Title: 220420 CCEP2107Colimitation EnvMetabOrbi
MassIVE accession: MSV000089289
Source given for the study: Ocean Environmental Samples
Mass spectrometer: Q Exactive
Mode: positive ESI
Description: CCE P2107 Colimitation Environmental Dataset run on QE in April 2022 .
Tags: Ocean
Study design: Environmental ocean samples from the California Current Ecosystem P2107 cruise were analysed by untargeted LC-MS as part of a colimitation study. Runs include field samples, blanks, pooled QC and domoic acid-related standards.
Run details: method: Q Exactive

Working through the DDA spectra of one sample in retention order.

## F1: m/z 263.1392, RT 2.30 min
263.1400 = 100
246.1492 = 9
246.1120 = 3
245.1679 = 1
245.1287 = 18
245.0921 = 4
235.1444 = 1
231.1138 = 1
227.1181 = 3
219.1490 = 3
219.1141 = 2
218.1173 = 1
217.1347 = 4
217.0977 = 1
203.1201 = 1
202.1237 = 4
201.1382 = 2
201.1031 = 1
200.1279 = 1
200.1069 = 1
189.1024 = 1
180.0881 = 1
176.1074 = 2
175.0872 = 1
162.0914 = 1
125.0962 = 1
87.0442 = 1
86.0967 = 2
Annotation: Ion formula C14H19N2O3+; adduct and structure open.
Assigned peaks: 86.0967 C5H12N+ | 87.0442 C4H7O2+ | 125.0962 C8H13O+ | 162.0914 C10H12NO+ | 175.0872 C10H11N2O+ loss of C4H8O2 | 176.1074 C11H14NO+ loss of C3H5NO2 | 189.1024 C11H13N2O+ loss of C3H6O2 | 200.1069 C13H14NO+ loss of CH5NO2 | 201.1031 C12H13N2O+ loss of C2H6O2 | 201.1382 C13H17N2+ loss of CH2O3 | 202.1237 C13H16NO+ loss of CH3NO2 | 217.0977 C12H13N2O2+ loss of C2H6O | 217.1347 C13H17N2O+ loss of CH2O2 | 218.1173 C13H16NO2+ loss of CH3NO | 219.1490 C13H19N2O+ loss of CO2 | 227.1181 C14H15N2O+ loss of 2 H2O | 231.1138 C13H15N2O2+ loss of CH4O | 235.1444 C13H19N2O2+ loss of CO | 245.1287 C14H17N2O2+ loss of H2O | 246.1120 C14H16NO3+ loss of NH3 | 263.1400 precursor

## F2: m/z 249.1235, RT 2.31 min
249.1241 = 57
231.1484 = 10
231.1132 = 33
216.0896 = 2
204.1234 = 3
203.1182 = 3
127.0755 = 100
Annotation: Ion formula C13H17N2O3+; adduct and structure open.
Assigned peaks: 127.0755 C7H11O2+ | 231.1132 C13H15N2O2+ loss of H2O | 249.1241 precursor

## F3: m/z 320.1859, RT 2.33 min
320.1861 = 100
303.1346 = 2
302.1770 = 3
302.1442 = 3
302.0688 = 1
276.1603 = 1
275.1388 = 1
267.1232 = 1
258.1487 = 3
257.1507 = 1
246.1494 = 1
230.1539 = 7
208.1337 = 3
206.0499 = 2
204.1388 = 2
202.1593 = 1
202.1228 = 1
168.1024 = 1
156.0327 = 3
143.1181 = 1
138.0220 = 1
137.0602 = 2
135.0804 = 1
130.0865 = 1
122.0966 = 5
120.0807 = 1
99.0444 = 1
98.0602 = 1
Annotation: Ion formula probably C18H26NO4+.
Assigned peaks: 98.0602 C5H8NO+ | 99.0444 C5H7O2+ | 120.0807 C8H10N+ | 122.0966 C8H12N+ | 130.0865 C6H12NO2+ | 135.0804 C9H11O+ | 137.0602 C8H9O2+ | 168.1024 C9H14NO2+ | 202.1228 C13H16NO+ | 202.1593 C14H20N+ | 204.1388 C13H18NO+ | 208.1337 C12H18NO2+ | 230.1539 C15H20NO+ loss of C3H6O3 | 246.1494 C15H20NO2+ loss of C3H6O2 | 258.1487 C16H20NO2+ loss of C2H6O2 | 276.1603 C16H22NO3+ loss of C2H4O | 320.1861 precursor

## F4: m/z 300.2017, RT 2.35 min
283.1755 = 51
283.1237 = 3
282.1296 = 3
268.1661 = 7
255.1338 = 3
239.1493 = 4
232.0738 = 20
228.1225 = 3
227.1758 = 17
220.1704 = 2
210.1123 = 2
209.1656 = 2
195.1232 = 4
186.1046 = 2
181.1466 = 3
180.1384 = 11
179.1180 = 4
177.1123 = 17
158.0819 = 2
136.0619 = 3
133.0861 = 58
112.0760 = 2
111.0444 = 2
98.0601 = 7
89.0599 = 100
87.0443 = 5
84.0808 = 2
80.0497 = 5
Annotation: [M+NH4]+ of C12H26O7: Hexaethylene glycol, OCCOCCOCCOCCOCCOCCO. Likely class: Organooxygen compounds.
Chance of each structure for C12H26O7 [M+NH4]+: Hexaethylene glycol, OCCOCCOCCOCCOCCOCCO 0.90 | not listed 0.10
Assigned peaks: 87.0443 C4H7O2+ | 89.0599 C4H9O2+ (piece *CCOCCO) | 133.0861 C6H13O3+ (piece *CCOCCOCCO) | 180.1384 C11H18NO+ | 283.1755 C12H27O7+ loss of NH3

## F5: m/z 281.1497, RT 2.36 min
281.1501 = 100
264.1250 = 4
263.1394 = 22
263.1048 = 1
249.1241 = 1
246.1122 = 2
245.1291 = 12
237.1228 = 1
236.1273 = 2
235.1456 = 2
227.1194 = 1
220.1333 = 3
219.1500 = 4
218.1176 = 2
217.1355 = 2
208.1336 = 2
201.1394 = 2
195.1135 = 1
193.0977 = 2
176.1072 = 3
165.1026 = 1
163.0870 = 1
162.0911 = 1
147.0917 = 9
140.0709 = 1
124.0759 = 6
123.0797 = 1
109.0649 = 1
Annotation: Ion formula C14H21N2O4+; adduct and structure open.
Assigned peaks: 109.0649 C7H9O+ | 123.0797 C8H11O+ | 124.0759 C7H10NO+ | 140.0709 C7H10NO2+ | 147.0917 C9H11N2+ | 162.0911 C10H12NO+ | 163.0870 C9H11N2O+ | 165.1026 C9H13N2O+ | 176.1072 C11H14NO+ | 193.0977 C10H13N2O2+ loss of C4H8O2 | 195.1135 C10H15N2O2+ loss of C4H6O2 | 201.1394 C13H17N2+ loss of CH4O4 | 208.1336 C12H18NO2+ loss of C2H3NO2 | 218.1176 C13H16NO2+ loss of CH5NO2 | 219.1500 C13H19N2O+ loss of CH2O3 | 220.1333 C13H18NO2+ loss of CH3NO2 | 237.1228 C12H17N2O3+ loss of C2H4O | 245.1291 C14H17N2O2+ loss of 2 H2O | 246.1122 C14H16NO3+ loss of H2O + NH3 | 249.1241 C13H17N2O3+ loss of CH4O | 263.1394 C14H19N2O3+ loss of H2O | 281.1501 precursor

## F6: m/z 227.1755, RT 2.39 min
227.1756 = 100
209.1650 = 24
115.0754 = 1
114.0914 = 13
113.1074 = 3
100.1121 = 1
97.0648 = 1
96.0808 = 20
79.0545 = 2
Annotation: Ion formula C12H23N2O2+; adduct and structure open.
Assigned peaks: 79.0545 C6H7+ | 96.0808 C6H10N+ | 100.1121 C6H14N+ | 113.1074 C6H13N2+ | 114.0914 C6H12NO+ | 209.1650 C12H21N2O+ loss of H2O | 227.1756 precursor

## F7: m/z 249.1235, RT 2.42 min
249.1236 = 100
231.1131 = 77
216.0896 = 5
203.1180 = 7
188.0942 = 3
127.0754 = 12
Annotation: C13H17N2O3+; most likely C13H16N2O3 as [M+H]+. No structure assigned.
Chance of each structure for C13H16N2O3 [M+H]+: Cc1c(N)c(O)c2c(C)c3n(c2c1O)CCC3O 0.05 | Cc1c(CO)c2c(n1C)C(=O)C=C(N(C)C)C2=O 0.05 | CC1=C(N2CC2)C(=O)C(CCO)=C(N2CC2)C1=O 0.03 | not listed 0.87
Assigned peaks: 127.0754 C7H11O2+ | 203.1180 C12H15N2O+ loss of CH2O2 | 231.1131 C13H15N2O2+ loss of H2O | 249.1236 precursor

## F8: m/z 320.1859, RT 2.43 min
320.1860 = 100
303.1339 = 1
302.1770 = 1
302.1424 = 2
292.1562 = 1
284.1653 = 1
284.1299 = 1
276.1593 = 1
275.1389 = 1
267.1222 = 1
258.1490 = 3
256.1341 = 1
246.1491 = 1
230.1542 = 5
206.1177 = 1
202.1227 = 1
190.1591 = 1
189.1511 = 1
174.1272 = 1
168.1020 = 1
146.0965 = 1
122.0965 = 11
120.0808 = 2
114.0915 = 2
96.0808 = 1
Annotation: Ion formula C18H26NO4+; adduct and structure open.
Chance of each structure: CC1=CC2(CCCCN3C(C4CC(C)C(=O)O4)CCC32)OC1=O as [M+H]+ 0.32 | Platyphylline, CC=C1CC(C)C(C)(O)C(=O)OCC2CCN3CCC(OC1=O)C23 as [M+H-H2O]+ 0.07 | not listed 0.61
Assigned peaks: 96.0808 C6H10N+ | 114.0915 C6H12NO+ | 120.0808 C8H10N+ | 122.0965 C8H12N+ | 146.0965 C10H12N+ | 168.1020 C9H14NO2+ | 174.1272 C12H16N+ | 190.1591 C13H20N+ | 202.1227 C13H16NO+ | 206.1177 C12H16NO2+ | 230.1542 C15H20NO+ loss of C3H6O3 | 246.1491 C15H20NO2+ loss of C3H6O2 | 256.1341 C16H18NO2+ loss of C2H8O2 | 258.1490 C16H20NO2+ loss of C2H6O2 | 276.1593 C16H22NO3+ loss of C2H4O | 284.1653 C18H22NO2+ loss of 2 H2O | 320.1860 precursor

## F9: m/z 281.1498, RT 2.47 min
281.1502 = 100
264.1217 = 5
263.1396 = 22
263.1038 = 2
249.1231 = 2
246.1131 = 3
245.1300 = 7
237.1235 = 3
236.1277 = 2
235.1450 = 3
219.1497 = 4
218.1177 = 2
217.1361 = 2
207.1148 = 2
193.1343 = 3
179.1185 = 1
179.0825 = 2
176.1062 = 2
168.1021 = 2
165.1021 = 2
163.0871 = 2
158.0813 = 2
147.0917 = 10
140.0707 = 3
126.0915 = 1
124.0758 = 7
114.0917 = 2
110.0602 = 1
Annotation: Ion formula C14H21N2O4+; adduct and structure open.
Assigned peaks: 110.0602 C6H8NO+ | 114.0917 C6H12NO+ | 124.0758 C7H10NO+ | 126.0915 C7H12NO+ | 140.0707 C7H10NO2+ | 147.0917 C9H11N2+ | 158.0813 C7H12NO3+ | 163.0871 C9H11N2O+ | 165.1021 C9H13N2O+ | 168.1021 C9H14NO2+ | 176.1062 C11H14NO+ | 179.0825 C9H11N2O2+ | 179.1185 C10H15N2O+ | 193.1343 C11H17N2O+ loss of C3H4O3 | 218.1177 C13H16NO2+ loss of CH5NO2 | 219.1497 C13H19N2O+ loss of CH2O3 | 235.1450 C13H19N2O2+ loss of CH2O2 | 236.1277 C13H18NO3+ loss of CH3NO | 237.1235 C12H17N2O3+ loss of C2H4O | 246.1131 C14H16NO3+ loss of H2O + NH3 | 249.1231 C13H17N2O3+ loss of CH4O | 263.1396 C14H19N2O3+ loss of H2O | 281.1502 precursor

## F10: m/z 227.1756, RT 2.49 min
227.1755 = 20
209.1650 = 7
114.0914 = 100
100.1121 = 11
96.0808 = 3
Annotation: Ion formula C12H23N2O2+; adduct and structure open.
Assigned peaks: 100.1121 C6H14N+ | 114.0914 C6H12NO+ | 209.1650 C12H21N2O+ loss of H2O | 227.1755 precursor

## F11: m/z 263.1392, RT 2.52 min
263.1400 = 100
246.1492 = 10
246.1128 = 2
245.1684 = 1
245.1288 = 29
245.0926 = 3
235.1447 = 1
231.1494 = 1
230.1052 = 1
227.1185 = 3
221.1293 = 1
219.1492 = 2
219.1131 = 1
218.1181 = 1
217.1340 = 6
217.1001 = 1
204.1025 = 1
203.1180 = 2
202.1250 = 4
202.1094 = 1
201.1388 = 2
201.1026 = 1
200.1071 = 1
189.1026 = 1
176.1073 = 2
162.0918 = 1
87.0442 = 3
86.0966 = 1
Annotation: Ion formula C14H19N2O3+; adduct and structure open.
Assigned peaks: 86.0966 C5H12N+ | 87.0442 C4H7O2+ | 176.1073 C11H14NO+ loss of C3H5NO2 | 201.1388 C13H17N2+ loss of CH2O3 | 203.1180 C12H15N2O+ loss of C2H4O2 | 217.1340 C13H17N2O+ loss of CH2O2 | 219.1492 C13H19N2O+ loss of CO2 | 227.1185 C14H15N2O+ loss of 2 H2O | 235.1447 C13H19N2O2+ loss of CO | 245.1288 C14H17N2O2+ loss of H2O | 246.1128 C14H16NO3+ loss of NH3 | 263.1400 precursor

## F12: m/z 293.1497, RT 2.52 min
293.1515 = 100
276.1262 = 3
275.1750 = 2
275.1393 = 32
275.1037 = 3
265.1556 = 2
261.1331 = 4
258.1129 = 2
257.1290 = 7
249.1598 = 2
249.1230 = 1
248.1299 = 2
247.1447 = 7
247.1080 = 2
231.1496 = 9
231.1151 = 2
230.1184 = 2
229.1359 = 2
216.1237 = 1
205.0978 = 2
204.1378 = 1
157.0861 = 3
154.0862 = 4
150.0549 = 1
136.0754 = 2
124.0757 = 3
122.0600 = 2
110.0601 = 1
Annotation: Ion formula C15H21N2O4+; adduct and structure open.
Assigned peaks: 110.0601 C6H8NO+ | 122.0600 C7H8NO+ | 124.0757 C7H10NO+ | 136.0754 C8H10NO+ | 154.0862 C8H12NO2+ | 157.0861 C8H13O3+ | 204.1378 C13H18NO+ loss of C2H3NO3 | 205.0978 C11H13N2O2+ loss of C4H8O2 | 216.1237 C10H18NO4+ loss of C5H3N | 230.1184 C14H16NO2+ loss of CH5NO2 | 231.1496 C14H19N2O+ loss of CH2O3 | 247.1080 C13H15N2O3+ loss of C2H6O | 247.1447 C14H19N2O2+ loss of CH2O2 | 249.1598 C14H21N2O2+ loss of CO2 | 257.1290 C15H17N2O2+ loss of 2 H2O | 258.1129 C15H16NO3+ loss of H2O + NH3 | 265.1556 C14H21N2O3+ loss of CO | 275.1393 C15H19N2O3+ loss of H2O | 293.1515 precursor

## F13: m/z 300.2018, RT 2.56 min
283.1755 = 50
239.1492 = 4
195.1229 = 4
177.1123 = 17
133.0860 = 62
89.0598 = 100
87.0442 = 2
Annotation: [M+NH4]+ of C12H26O7: Hexaethylene glycol, OCCOCCOCCOCCOCCOCCO. Likely class: Organooxygen compounds.
Chance of each structure for C12H26O7 [M+NH4]+: Hexaethylene glycol, OCCOCCOCCOCCOCCOCCO 0.95 | not listed 0.05
Assigned peaks: 89.0598 C4H9O2+ (piece *CCOCCO) | 133.0860 C6H13O3+ (piece *CCOCCOCCO) | 195.1229 C8H19O5+ (piece *OCCOCCOCCOCCO) | 283.1755 C12H27O7+ loss of NH3

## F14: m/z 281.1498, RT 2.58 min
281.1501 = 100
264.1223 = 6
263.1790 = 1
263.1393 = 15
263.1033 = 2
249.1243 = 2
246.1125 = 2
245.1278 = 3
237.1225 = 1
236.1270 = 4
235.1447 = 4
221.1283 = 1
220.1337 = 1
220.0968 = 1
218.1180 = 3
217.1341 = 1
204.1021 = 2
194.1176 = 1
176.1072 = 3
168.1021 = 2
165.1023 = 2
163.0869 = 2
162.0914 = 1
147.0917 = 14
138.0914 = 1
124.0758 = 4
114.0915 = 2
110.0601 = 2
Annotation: Ion formula C14H21N2O4+; adduct and structure open.
Assigned peaks: 110.0601 C6H8NO+ | 114.0915 C6H12NO+ | 124.0758 C7H10NO+ | 138.0914 C8H12NO+ | 147.0917 C9H11N2+ | 162.0914 C10H12NO+ | 163.0869 C9H11N2O+ | 165.1023 C9H13N2O+ | 168.1021 C9H14NO2+ | 176.1072 C11H14NO+ | 194.1176 C11H16NO2+ loss of C3H5NO2 | 204.1021 C12H14NO2+ loss of C2H7NO2 | 217.1341 C13H17N2O+ loss of CH2O2 + H2O | 218.1180 C13H16NO2+ loss of CH5NO2 | 220.0968 C12H14NO3+ loss of C2H7NO | 220.1337 C13H18NO2+ loss of CH3NO2 | 221.1283 C12H17N2O2+ loss of C2H4O2 | 235.1447 C13H19N2O2+ loss of CH2O2 | 245.1278 C14H17N2O2+ loss of 2 H2O | 246.1125 C14H16NO3+ loss of H2O + NH3 | 249.1243 C13H17N2O3+ loss of CH4O | 263.1393 C14H19N2O3+ loss of H2O | 264.1223 C14H18NO4+ loss of NH3 | 281.1501 precursor

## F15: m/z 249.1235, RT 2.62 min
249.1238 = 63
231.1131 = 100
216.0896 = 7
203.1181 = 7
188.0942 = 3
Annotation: C13H17N2O3+; most likely C13H16N2O3 as [M+H]+. No structure assigned.
Chance of each structure for C13H16N2O3 [M+H]+: Cc1c(N)c(O)c2c(C)c3n(c2c1O)CCC3O 0.05 | Cc1c(CO)c2c(n1C)C(=O)C=C(N(C)C)C2=O 0.05 | CC1=C(N2CC2)C(=O)C(CCO)=C(N2CC2)C1=O 0.03 | not listed 0.87
Assigned peaks: 203.1181 C12H15N2O+ loss of CH2O2 | 231.1131 C13H15N2O2+ loss of H2O | 249.1238 precursor

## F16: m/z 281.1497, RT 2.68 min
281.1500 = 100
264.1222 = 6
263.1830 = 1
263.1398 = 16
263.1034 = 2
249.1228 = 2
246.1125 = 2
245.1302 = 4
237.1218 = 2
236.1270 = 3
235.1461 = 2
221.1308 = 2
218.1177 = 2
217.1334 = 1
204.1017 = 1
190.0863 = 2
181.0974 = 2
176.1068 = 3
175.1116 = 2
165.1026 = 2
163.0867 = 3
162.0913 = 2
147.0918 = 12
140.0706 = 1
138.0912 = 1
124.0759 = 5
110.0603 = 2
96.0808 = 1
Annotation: Ion formula C14H21N2O4+; adduct and structure open.
Assigned peaks: 96.0808 C6H10N+ | 110.0603 C6H8NO+ | 124.0759 C7H10NO+ | 138.0912 C8H12NO+ | 140.0706 C7H10NO2+ | 147.0918 C9H11N2+ | 162.0913 C10H12NO+ | 163.0867 C9H11N2O+ | 165.1026 C9H13N2O+ | 175.1116 C12H15O+ | 176.1068 C11H14NO+ | 181.0974 C9H13N2O2+ | 190.0863 C11H12NO2+ loss of C3H9NO2 | 204.1017 C12H14NO2+ loss of C2H7NO2 | 217.1334 C13H17N2O+ loss of CH2O2 + H2O | 218.1177 C13H16NO2+ loss of CH5NO2 | 246.1125 C14H16NO3+ loss of H2O + NH3 | 249.1228 C13H17N2O3+ loss of CH4O | 263.1398 C14H19N2O3+ loss of H2O | 281.1500 precursor

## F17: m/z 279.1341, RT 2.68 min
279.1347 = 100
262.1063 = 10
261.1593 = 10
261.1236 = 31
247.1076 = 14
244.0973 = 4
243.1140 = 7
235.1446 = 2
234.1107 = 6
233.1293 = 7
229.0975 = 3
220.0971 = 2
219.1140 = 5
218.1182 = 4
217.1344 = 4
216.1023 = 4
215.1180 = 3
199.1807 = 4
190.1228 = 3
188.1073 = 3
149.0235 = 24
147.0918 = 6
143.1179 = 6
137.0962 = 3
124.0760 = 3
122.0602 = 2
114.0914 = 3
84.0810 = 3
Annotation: Ion formula C14H19N2O4+; adduct and structure open.
Assigned peaks: 84.0810 C5H10N+ | 114.0914 C6H12NO+ | 122.0602 C7H8NO+ | 124.0760 C7H10NO+ | 137.0962 C9H13O+ | 143.1179 C7H15N2O+ | 147.0918 C9H11N2+ | 149.0235 C8H5O3+ | 188.1073 C12H14NO+ loss of C2H5NO3 | 190.1228 C12H16NO+ loss of C2H3NO3 | 215.1180 C13H15N2O+ loss of CH2O2 + H2O | 216.1023 C13H14NO2+ loss of CH5NO2 | 217.1344 C13H17N2O+ loss of CH2O3 | 218.1182 C13H16NO2+ loss of CH3NO2 | 219.1140 C12H15N2O2+ loss of C2H4O2 | 220.0971 C12H14NO3+ loss of C2H5NO | 229.0975 C13H13N2O2+ loss of CH6O2 | 233.1293 C13H17N2O2+ loss of CH2O2 | 235.1446 C13H19N2O2+ loss of CO2 | 243.1140 C14H15N2O2+ loss of 2 H2O | 244.0973 C14H14NO3+ loss of H2O + NH3 | 247.1076 C13H15N2O3+ loss of CH4O | 261.1236 C14H17N2O3+ loss of H2O | 279.1347 precursor

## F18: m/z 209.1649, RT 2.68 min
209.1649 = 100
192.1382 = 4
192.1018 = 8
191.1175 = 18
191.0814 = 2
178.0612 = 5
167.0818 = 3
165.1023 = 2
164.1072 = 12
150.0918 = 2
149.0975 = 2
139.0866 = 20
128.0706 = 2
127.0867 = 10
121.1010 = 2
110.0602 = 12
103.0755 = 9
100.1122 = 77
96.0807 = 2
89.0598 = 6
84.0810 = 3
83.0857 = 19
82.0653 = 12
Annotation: Ion formula C12H21N2O+; adduct and structure open.
Assigned peaks: 82.0653 C5H8N+ | 83.0857 C6H11+ | 84.0810 C5H10N+ | 100.1122 C6H14N+ | 110.0602 C6H8NO+ loss of C6H13N | 127.0867 C6H11N2O+ loss of C6H10 | 139.0866 C7H11N2O+ loss of C5H10 | 164.1072 C10H14NO+ loss of C2H7N | 192.1382 C12H18NO+ loss of NH3 | 209.1649 precursor

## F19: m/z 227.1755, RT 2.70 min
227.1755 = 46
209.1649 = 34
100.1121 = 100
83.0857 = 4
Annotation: Ion formula C12H23N2O2+; adduct and structure open.
Assigned peaks: 100.1121 C6H14N+ | 209.1649 C12H21N2O+ loss of H2O | 227.1755 precursor

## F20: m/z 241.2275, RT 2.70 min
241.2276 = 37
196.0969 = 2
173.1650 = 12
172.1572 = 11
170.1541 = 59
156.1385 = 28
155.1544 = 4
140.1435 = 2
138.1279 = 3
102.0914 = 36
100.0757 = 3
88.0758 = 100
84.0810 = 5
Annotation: Ion formula C14H29N2O+; adduct and structure open.
Assigned peaks: 84.0810 C5H10N+ | 88.0758 C4H10NO+ | 102.0914 C5H12NO+ | 155.1544 C9H19N2+ loss of C5H10O | 156.1385 C9H18NO+ loss of C5H11N | 170.1541 C10H20NO+ loss of C4H9N | 173.1650 C9H21N2O+ loss of C5H8 | 241.2276 precursor

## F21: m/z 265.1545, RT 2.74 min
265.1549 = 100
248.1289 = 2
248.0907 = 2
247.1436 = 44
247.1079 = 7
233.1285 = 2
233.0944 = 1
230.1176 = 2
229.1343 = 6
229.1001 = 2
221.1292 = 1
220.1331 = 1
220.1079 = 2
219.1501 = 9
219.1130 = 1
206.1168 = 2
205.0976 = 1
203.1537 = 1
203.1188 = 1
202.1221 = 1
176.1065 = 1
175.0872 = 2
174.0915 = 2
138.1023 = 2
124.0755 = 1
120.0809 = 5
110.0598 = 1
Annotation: Ion formula C14H21N2O3+; adduct and structure open.
Assigned peaks: 120.0809 C8H10N+ | 174.0915 C11H12NO+ loss of C3H9NO2 | 175.0872 C10H11N2O+ loss of C4H10O2 | 206.1168 C12H16NO2+ loss of C2H5NO | 219.1501 C13H19N2O+ loss of CH2O2 | 229.1343 C14H17N2O+ loss of 2 H2O | 247.1436 C14H19N2O2+ loss of H2O | 248.1289 C14H18NO3+ loss of NH3 | 265.1549 precursor

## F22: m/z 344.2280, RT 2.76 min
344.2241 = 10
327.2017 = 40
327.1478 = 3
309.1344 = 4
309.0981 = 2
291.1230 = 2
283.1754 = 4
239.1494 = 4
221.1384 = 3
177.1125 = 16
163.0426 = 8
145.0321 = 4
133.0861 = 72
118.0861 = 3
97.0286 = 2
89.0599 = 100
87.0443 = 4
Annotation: [M+NH4]+ of C14H30O8: heptaethylene glycol, OCCOCCOCCOCCOCCOCCOCCO. Likely class: Organooxygen compounds.
Chance of each structure for C14H30O8 [M+NH4]+: heptaethylene glycol, OCCOCCOCCOCCOCCOCCOCCO 0.94 | not listed 0.06
Assigned peaks: 87.0443 C4H7O2+ | 89.0599 C4H9O2+ (piece *CCOCCO) | 133.0861 C6H13O3+ (piece *CCOCCOCCO) | 177.1125 C8H17O4+ (piece *CCOCCOCCOCCO) | 327.2017 C14H31O8+ loss of NH3 | 344.2241 precursor
